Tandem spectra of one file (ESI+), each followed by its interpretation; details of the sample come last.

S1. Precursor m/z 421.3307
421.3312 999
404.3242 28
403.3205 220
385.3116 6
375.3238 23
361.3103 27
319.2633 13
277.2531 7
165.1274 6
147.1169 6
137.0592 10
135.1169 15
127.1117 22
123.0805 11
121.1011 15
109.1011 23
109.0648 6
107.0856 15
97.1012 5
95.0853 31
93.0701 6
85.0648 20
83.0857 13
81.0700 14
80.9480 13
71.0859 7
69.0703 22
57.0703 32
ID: Composition C26H45O4+; not identified further. RT = 317 s.
Peaks:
57.0703 C4H9+
69.0703 C5H9+
81.0700 C6H9+
83.0857 C6H11+
85.0648 C5H9O+
95.0853 C7H11+
107.0856 C8H11+
109.1011 C8H13+
121.1011 C9H13+
123.0805 C8H11O+
127.1117 C8H15O+
135.1169 C10H15+
137.0592 C8H9O2+
319.2633 C21H35O2+ (loss of C5H10O2)
361.3103 C24H41O2+ (loss of C2H4O2)
403.3205 C26H43O3+ (loss of H2O)
421.3312 C26H45O4+ precursor

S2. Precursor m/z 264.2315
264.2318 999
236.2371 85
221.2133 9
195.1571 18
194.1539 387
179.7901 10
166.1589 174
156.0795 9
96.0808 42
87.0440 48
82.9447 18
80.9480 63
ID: Composition C17H30NO+; not identified further. RT = 319 s.
Peaks:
96.0808 C6H10N+ (loss of C11H20O)
166.1589 C11H20N+ (loss of C6H10O)
194.1539 C12H20NO+ (loss of C5H10)
236.2371 C16H30N+ (loss of CO)
264.2318 C17H30NO+ precursor

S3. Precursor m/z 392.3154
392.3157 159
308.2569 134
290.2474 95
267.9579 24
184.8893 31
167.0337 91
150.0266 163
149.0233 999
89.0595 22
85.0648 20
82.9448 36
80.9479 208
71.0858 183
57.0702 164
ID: Composition C24H42NO3+; not identified further. RT = 322 s.
Peaks:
57.0702 C4H9+
71.0858 C5H11+
149.0233 C8H5O3+
290.2474 C19H32NO+ (loss of C5H10O2)
392.3157 C24H42NO3+ precursor

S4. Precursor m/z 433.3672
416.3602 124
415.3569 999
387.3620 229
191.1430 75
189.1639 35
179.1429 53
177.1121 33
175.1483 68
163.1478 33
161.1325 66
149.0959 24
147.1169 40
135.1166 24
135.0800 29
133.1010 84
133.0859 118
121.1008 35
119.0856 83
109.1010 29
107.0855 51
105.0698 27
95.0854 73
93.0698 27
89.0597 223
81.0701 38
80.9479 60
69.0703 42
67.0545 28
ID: Composition C28H49O3+; not identified further. RT = 323 s.
Peaks:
69.0703 C5H9+
95.0854 C7H11+
107.0855 C8H11+
119.0856 C9H11+
133.1010 C10H13+
161.1325 C12H17+
175.1483 C13H19+
179.1429 C12H19O+
191.1430 C13H19O+
387.3620 C27H47O+ (loss of CH2O2)
415.3569 C28H47O2+ (loss of H2O)

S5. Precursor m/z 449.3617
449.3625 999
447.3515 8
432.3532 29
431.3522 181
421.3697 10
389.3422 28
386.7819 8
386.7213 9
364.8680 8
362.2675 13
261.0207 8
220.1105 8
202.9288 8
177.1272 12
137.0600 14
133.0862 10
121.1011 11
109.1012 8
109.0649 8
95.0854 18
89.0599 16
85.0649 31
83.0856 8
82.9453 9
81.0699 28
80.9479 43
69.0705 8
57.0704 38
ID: Composition C28H49O4+; not identified further. RT = 339 s.
Chance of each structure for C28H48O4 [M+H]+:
Typhasterol, CC(C)C(C)C(O)C(O)C(C)C1CCC2C3CC(=O)C4CC(O)CCC4(C)C3CCC12C, p=17%
2,5-dihydroxy-3,6-di(undecyl)cyclohexa-2,5-diene-1,4-dione, CCCCCCCCCCCC1=C(O)C(=O)C(CCCCCCCCCCC)=C(O)C1=O, p=4%
CCCCCCCCCCC(C)C(O)C(C)C=C(C)C=C(C)C(=O)C(C)C=C(C)C(=O)O, p=4%
something else, p=75%
Peaks:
57.0704 C4H9+
69.0705 C5H9+
81.0699 C6H9+
83.0856 C6H11+
85.0649 C5H9O+
95.0854 C7H11+
109.0649 C7H9O+
109.1012 C8H13+
121.1011 C9H13+
137.0600 C8H9O2+
177.1272 C12H17O+
389.3422 C26H45O2+ (loss of C2H4O2)
431.3522 C28H47O3+ (loss of H2O)
449.3625 C28H49O4+ precursor

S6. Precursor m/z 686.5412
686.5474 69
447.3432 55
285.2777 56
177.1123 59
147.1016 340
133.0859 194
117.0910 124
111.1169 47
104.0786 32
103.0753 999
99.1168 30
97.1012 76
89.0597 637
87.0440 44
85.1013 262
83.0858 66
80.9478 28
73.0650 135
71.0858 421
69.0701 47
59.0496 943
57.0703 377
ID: Likely formula C35H72O11 ([M+NH4]+, ion C35H76NO11+). Class: Organooxygen compounds. RT = 341 s.
Chance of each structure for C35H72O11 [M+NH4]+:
CCCCCCCCCCCCCCOCCOCCOCCOCCOCCOCCOCCOCCOCCOCCOC (in silico), p=19%
CCCCCCCCCCCCCCCOCCOCCOCCOCCOCCOCCOCCOCCOCCOCCO, p=5%
something else, p=76%
Peaks:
57.0703 C4H9+
59.0496 C3H7O+
69.0701 C5H9+
71.0858 C5H11+
73.0650 C4H9O+
83.0858 C6H11+
85.1013 C6H13+
87.0440 C4H7O2+
89.0597 C4H9O2+
97.1012 C7H13+
103.0753 C5H11O2+
111.1169 C8H15+
117.0910 C6H13O2+
133.0859 C6H13O3+
147.1016 C7H15O3+
177.1123 C8H17O4+
285.2777 C18H37O2+
686.5474 C35H76NO11+ precursor

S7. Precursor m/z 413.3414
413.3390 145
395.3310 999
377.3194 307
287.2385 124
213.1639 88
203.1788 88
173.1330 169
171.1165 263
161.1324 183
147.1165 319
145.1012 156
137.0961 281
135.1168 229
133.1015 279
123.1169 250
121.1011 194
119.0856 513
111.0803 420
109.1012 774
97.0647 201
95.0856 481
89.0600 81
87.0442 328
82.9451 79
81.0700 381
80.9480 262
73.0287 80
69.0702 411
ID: Likely formula C28H44O2 ([M+H]+, ion C28H45O2+). RT = 341 s.
Peaks:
69.0702 C5H9+
73.0287 C3H5O2+
81.0700 C6H9+
87.0442 C4H7O2+
95.0856 C7H11+
97.0647 C6H9O+
109.1012 C8H13+
111.0803 C7H11O+
119.0856 C9H11+
121.1011 C9H13+
123.1169 C9H15+
133.1015 C10H13+
135.1168 C10H15+
137.0961 C9H13O+
145.1012 C11H13+
147.1165 C11H15+
161.1324 C12H17+
171.1165 C13H15+
173.1330 C13H17+
203.1788 C15H23+
213.1639 C16H21+
377.3194 C28H41+ (loss of 2 H2O)
395.3310 C28H43O+ (loss of H2O)
413.3390 C28H45O2+ precursor

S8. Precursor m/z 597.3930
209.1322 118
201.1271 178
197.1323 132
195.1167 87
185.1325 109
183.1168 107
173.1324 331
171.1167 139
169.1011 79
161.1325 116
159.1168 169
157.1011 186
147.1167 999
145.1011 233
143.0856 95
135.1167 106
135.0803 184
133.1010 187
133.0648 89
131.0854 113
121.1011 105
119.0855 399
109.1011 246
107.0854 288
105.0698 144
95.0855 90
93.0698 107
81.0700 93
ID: Composition C40H53O4+; not identified further. Class: Prenol lipids. RT = 345 s.
Peaks:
81.0700 C6H9+
93.0698 C7H9+
95.0855 C7H11+
105.0698 C8H9+
107.0854 C8H11+
109.1011 C8H13+
119.0855 C9H11+
121.1011 C9H13+
131.0854 C10H11+
133.0648 C9H9O+
133.1010 C10H13+
135.0803 C9H11O+
135.1167 C10H15+
143.0856 C11H11+
145.1011 C11H13+
147.1167 C11H15+
157.1011 C12H13+
159.1168 C12H15+
161.1325 C12H17+
169.1011 C13H13+
171.1167 C13H15+
173.1324 C13H17+
183.1168 C14H15+
185.1325 C14H17+
195.1167 C15H15+
197.1323 C15H17+
201.1271 C14H17O+
209.1322 C16H17+

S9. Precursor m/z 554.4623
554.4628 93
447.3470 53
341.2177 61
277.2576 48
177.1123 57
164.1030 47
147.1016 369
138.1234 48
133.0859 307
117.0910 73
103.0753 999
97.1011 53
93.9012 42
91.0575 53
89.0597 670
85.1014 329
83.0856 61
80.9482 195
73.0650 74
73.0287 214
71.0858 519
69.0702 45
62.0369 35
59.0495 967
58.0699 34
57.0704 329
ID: Likely formula C29H60O8 ([M+NH4]+, ion C29H64NO8+). Class: Organooxygen compounds. RT = 346 s.
Chance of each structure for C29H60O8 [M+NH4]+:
CCCCCCCCCCCCCCOCCOCCOCCOCCOCCOCCOCCOC (in silico), p=19%
CCCCCCCCCCCCCCOCC(C)OCCOCCOCCOCCOCCOCCO, p=4%
something else, p=77%
Peaks:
57.0704 C4H9+
59.0495 C3H7O+
69.0702 C5H9+
71.0858 C5H11+
73.0287 C3H5O2+
73.0650 C4H9O+
83.0856 C6H11+
85.1014 C6H13+
97.1011 C7H13+
103.0753 C5H11O2+
117.0910 C6H13O2+
147.1016 C7H15O3+
341.2177 C15H33O8+
554.4628 C29H64NO8+ precursor

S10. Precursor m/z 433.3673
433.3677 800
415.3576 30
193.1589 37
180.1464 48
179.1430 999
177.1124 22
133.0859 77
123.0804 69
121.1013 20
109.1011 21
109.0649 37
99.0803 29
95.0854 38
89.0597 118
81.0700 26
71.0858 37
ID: Tentative composition C28H49O3+. RT = 352 s.
Peaks:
123.0804 C8H11O+
179.1430 C12H19O+
433.3677 C28H49O3+ precursor

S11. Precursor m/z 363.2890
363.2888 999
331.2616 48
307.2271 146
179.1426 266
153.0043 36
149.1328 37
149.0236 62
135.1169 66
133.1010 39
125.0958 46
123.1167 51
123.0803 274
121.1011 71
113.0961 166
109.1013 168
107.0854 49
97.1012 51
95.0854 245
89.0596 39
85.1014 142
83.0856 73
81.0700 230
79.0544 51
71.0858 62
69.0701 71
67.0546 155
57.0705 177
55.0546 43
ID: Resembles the [M+H-H2O]+ spectrum of FA 20:2;O (m/z 307.2632); the precursor differs by +C3H4O. That gives C23H39O3+. The scaffold is a hypothesis. RT = 360 s.
Peaks:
55.0546 C4H7+
57.0705 C4H9+
67.0546 C5H7+
69.0701 C5H9+
71.0858 C5H11+
79.0544 C6H7+
81.0700 C6H9+
83.0856 C6H11+
85.1014 C6H13+
95.0854 C7H11+
97.1012 C7H13+
107.0854 C8H11+
109.1013 C8H13+
113.0961 C7H13O+
121.1011 C9H13+
123.0803 C8H11O+
123.1167 C9H15+
125.0958 C8H13O+
133.1010 C10H13+
135.1169 C10H15+
149.1328 C11H17+
179.1426 C12H19O+ (loss of C11H20O2)
363.2888 C23H39O3+ precursor

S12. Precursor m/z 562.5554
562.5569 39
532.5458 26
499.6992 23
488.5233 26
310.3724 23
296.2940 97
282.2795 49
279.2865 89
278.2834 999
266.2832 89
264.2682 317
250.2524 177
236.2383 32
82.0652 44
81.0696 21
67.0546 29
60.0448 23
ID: Lipid: Cer 37:1;O2 (C37H73NO3, [M+H-H2O]+). RT = 377 s.
Peaks:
82.0652 C5H8N+
250.2524 C17H32N+
264.2682 C18H34N+
266.2832 C18H36N+
278.2834 C19H36N+
282.2795 C18H36NO+
296.2940 C19H38NO+
562.5569 C37H72NO2+ precursor

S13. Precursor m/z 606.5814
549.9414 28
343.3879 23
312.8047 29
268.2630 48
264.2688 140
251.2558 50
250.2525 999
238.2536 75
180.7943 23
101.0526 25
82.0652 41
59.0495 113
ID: Lipid Cer 39:2;O2 (C39H75NO3, [M+H]+); chains and positions are not fixed. RT = 385 s.
Peaks:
59.0495 C3H7O+
82.0652 C5H8N+
238.2536 C16H32N+
250.2525 C17H32N+
264.2688 C18H34N+
268.2630 C17H34NO+

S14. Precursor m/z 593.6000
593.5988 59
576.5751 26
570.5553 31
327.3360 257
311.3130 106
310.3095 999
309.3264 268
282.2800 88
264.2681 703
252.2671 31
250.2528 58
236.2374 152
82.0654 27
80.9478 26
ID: Likely formula C38H76N2O2 ([M+H]+, ion C38H77N2O2+). RT = 428 s.
Chance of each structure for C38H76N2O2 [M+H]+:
CCCCCCCCCCCCCCCCCC(=O)NCCNC(=O)CCCCCCCCCCCCCCCCC, p=43%
N-(2-aminoethyl)-N-octadecanoyloctadecanamide, CCCCCCCCCCCCCCCCCC(=O)N(CCN)C(=O)CCCCCCCCCCCCCCCCC, p=12%
something else, p=45%
Peaks:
236.2374 C16H30N+
250.2528 C17H32N+
264.2681 C18H34N+
282.2800 C18H36NO+
309.3264 C20H41N2+
310.3095 C20H40NO+
327.3360 C20H43N2O+
593.5988 C38H77N2O2+ precursor

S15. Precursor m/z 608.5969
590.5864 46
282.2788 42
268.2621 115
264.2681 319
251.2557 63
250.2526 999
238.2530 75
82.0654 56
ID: Cer 39:1;O2, C39H77NO3, [M+H]+; ceramide by its class-specific fragments. Only the total of carbons and double bonds is known. RT = 482 s.
Peaks:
82.0654 C5H8N+
238.2530 C16H32N+
250.2526 C17H32N+
264.2681 C18H34N+
282.2788 C18H36NO+
590.5864 C39H76NO2+ (loss of H2O)

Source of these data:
Source given for the study: environmental samples
Mass spectrometer: Q Exactive
Study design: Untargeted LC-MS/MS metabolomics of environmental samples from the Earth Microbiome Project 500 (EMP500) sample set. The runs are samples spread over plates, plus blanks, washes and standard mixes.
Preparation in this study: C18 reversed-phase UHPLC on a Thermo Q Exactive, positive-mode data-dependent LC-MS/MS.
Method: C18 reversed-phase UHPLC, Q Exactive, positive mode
Data set: EMP 500 Metabolomics
Keywords: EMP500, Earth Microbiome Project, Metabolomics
